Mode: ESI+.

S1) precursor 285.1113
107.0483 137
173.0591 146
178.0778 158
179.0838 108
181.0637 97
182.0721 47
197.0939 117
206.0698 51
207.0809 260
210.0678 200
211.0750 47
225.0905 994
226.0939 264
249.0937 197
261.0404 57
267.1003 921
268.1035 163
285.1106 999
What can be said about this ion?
Ion C17H17O4+, likely [M+H]+ of C17H16O4; structure open. Confidence 0.92. RT 3.1 min.
Peaks: 107.0483: C7H7O+ | 173.0591: C11H9O2+ | 179.0838: C14H11+ | 181.0637: C13H9O+ | 197.0939: C14H13O+ loss of C3H4O3 | 211.0750: C14H11O2+ loss of C3H6O2 | 225.0905: C15H13O2+ loss of C2H4O2 | 267.1003: C17H15O3+ loss of H2O | 285.1106: C17H17O4+ precursor

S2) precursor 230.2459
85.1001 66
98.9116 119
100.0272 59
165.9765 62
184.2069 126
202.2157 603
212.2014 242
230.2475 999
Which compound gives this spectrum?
Ion C14H32NO+, likely [M+H]+ of C14H31NO; structure open. Confidence 0.93. RT 5.2 min.
Peaks: 85.1001: C6H13+ | 202.2157: C12H28NO+ loss of C2H4 | 230.2475: C14H32NO+ precursor

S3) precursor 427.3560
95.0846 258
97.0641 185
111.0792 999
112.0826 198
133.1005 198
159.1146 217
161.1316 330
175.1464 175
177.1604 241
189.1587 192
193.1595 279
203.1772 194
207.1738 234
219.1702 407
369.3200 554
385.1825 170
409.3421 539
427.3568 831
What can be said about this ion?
Composition C29H47O2+; not identified further. Confidence 0.98. RT 6.0 min.
Peaks: 95.0846: C7H11+ | 97.0641: C6H9O+ | 111.0792: C7H11O+ | 133.1005: C10H13+ | 161.1316: C12H17+ | 175.1464: C13H19+ | 203.1772: C15H23+ | 207.1738: C14H23O+ | 409.3421: C29H45O+ loss of H2O | 427.3568: C29H47O2+ precursor

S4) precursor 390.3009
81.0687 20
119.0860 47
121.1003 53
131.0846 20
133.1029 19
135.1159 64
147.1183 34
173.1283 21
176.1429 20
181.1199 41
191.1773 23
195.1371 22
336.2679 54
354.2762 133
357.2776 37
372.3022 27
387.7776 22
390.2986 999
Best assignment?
Composition C24H40NO3+; not identified further. Confidence 0.94. RT 6.0 min.
Peaks: 81.0687: C6H9+ | 121.1003: C9H13+ | 131.0846: C10H11+ | 135.1159: C10H15+ | 176.1429: C12H18N+ | 181.1199: C11H17O2+ | 191.1773: C14H23+ | 195.1371: C12H19O2+ | 336.2679: C24H34N+ loss of 3 H2O | 354.2762: C24H36NO+ loss of 2 H2O | 390.2986: C24H40NO3+ precursor

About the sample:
Organism or sample type: Homo sapiens
Acquired on: maXis impact HD
Preparation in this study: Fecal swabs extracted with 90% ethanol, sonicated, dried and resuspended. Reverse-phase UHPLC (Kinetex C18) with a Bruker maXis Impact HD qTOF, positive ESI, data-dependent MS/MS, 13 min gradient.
Material: stool (fecal swab)
Method: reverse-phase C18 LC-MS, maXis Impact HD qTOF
Extract: 90% ethanol-water
Dataset: American Gut Phase 1 - Metabolomics
Keywords: human, stool, fecal, metabolome
